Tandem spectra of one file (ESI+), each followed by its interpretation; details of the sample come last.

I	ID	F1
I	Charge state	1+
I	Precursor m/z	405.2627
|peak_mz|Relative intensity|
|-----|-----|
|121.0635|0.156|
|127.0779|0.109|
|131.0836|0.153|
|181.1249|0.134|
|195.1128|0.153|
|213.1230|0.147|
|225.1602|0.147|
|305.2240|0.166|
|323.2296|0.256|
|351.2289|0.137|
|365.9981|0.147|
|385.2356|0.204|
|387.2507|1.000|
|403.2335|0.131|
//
Composition C24H37O5+; not identified further. (p = 0.94). Retention time: 4.2 min.
Ranked candidates for C24H36O5 [M+H]+: 2beta,3beta-Dihydroxy-6-oxo-5alpha-chol-7-en-24-oic acid, CC(CCC(=O)O)C1CCC2C3=CC(=O)C4CC(O)C(O)CC4(C)C3CCC21C 14%; 3a-7,12-diketo-cholanic-acid, CC(CCC(=O)O)C1CCC2C3C(=O)CC4CC(O)CCC4(C)C3CC(=O)C12C 7%; CC(CCO)C1CCC2C3=C(C(=O)C(O)C21C)C1(C)CCC(O)C(C)C1CC3=O 5%; none of these 74%
Peak assignments: 121.0635 C8H9O+; 131.0836 C10H11+; 305.2240 C23H29+; 351.2289 C24H31O2+ loss of 3 H2O; 387.2507 C24H35O4+ loss of H2O

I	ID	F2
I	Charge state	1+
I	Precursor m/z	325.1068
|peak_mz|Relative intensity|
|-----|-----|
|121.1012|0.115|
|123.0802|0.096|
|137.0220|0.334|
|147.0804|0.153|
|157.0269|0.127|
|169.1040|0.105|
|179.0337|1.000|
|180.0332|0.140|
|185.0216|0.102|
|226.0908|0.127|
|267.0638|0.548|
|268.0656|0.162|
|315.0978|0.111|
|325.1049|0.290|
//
Ion C19H17O5+, likely [M+H]+ of C19H16O5; structure open. Class: Coumarins and derivatives. (p = 0.90). Retention time: 4.3 min.
Ranked candidates for C19H16O5 [M+H]+: 6-hydroxywarfarin, CC(=O)CC(c1ccccc1)c1c(O)c2cc(O)ccc2oc1=O 47%; 7-Hydroxywarfarin, CC(=O)CC(c1ccccc1)c1c(O)c2ccc(O)cc2oc1=O 28%; R-8-Hydroxywarfarin, CC(=O)CC(c1ccccc1)c1c(O)c2cccc(O)c2oc1=O 10%; none of these 15%
Peak assignments: 123.0802 C8H11O+; 137.0220 C7H5O3+; 147.0804 C10H11O+; 179.0337 C9H7O4+; 267.0638 C16H11O4+ loss of C3H6O; 325.1049 precursor

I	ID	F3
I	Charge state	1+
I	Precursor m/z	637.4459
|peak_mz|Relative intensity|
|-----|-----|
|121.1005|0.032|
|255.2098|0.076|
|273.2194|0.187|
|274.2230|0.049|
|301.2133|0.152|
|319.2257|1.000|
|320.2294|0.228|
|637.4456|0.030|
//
Composition C40H61O6+; not identified further. (p = 1.00). Retention time: 5.4 min.
Peak assignments: 255.2098 C19H27+; 273.2194 C19H29O+; 301.2133 C20H29O2+; 319.2257 C20H31O3+; 637.4456 precursor

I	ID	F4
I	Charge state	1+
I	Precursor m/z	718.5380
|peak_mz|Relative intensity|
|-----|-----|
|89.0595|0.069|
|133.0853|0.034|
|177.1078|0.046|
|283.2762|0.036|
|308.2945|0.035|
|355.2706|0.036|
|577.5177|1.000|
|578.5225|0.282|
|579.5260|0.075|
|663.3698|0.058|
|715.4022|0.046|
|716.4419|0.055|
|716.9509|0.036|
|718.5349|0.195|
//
[M+H]+ of PE 34:1, C39H76NO8P (rule-based lipid annotation). Retention time: 6.7 min.
Peak assignments: 577.5177 C37H69O4+; 718.5349 precursor

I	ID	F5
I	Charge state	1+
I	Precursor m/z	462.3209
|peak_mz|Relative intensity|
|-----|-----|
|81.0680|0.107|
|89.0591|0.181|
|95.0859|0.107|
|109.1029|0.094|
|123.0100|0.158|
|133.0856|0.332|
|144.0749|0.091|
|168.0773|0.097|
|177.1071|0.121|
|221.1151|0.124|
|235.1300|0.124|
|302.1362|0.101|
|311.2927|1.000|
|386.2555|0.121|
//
Composition C27H44NO5+; not identified further. (p = 0.91). Retention time: 8.0 min.
Ranked candidates for C27H40O5 [M+NH4]+: Nummularogenin, CC1CCC2(OC1)OC1CC3C4CCC5CC(O)C(=O)CC5(C)C4CC(=O)C3(C)C1C2C 5%; CC1CCC2(OC1)OC1CC3C4CCC5CC(O)CCC5(C)C4C(=O)C(=O)C3(C)C1C2C 4%; CC1COC2(OC3CC4C5CCC6CC(O)CCC6(C)C5CC(=O)C4(C)C3C2C)C(=O)C1 4%; none of these 87%
Peak assignments: 221.1151 C13H17O3+; 235.1300 C14H19O3+; 311.2927 C20H39O2+

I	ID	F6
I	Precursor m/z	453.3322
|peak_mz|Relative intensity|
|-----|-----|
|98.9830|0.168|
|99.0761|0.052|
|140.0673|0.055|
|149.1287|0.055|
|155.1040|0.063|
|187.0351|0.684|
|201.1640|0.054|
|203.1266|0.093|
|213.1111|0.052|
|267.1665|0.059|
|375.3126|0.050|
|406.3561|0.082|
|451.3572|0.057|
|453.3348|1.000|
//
Unknown. Retention time: 9.2 min.

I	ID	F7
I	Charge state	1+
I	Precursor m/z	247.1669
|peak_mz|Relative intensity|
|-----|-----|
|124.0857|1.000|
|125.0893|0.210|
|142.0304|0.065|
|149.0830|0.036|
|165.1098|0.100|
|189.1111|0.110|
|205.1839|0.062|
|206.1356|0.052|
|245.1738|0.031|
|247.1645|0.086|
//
Composition C12H19N6+; not identified further. (p = 0.92). Retention time: 9.7 min.
Peak assignments: 124.0857 C6H10N3+; 189.1111 C10H13N4+ loss of C2H6N2; 247.1645 precursor

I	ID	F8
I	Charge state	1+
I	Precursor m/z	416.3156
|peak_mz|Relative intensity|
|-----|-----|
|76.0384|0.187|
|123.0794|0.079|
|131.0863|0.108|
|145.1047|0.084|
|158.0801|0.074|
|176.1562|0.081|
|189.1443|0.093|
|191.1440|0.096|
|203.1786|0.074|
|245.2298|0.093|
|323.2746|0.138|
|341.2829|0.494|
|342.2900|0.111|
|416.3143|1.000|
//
Composition C26H42NO3+; not identified further. Class: Steroids and steroid derivatives. (p = 0.98). Retention time: 10.4 min.
Ranked candidates for C26H43NO4 [M+H-H2O]+: Glycolithocholic acid, CC(CCC(=O)NCC(=O)O)C1CCC2C3CCC4CC(O)CCC4(C)C3CCC12C 26%; none of these 74%
Peak assignments: 76.0384 C2H6NO2+; 123.0794 C8H11O+; 158.0801 C7H12NO3+; 203.1786 C15H23+; 341.2829 C24H37O+ loss of C2H5NO2; 342.2900 C24H38O+•; 416.3143 precursor

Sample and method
Organism: Homo sapiens
Instrument: maXis
Preparation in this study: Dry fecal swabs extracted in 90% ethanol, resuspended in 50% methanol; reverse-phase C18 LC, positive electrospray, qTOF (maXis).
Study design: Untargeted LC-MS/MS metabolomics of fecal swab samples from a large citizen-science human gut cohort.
Material: feces
Clinical group: healthy
Extract: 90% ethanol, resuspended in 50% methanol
Title: AmericanGut3K dataset
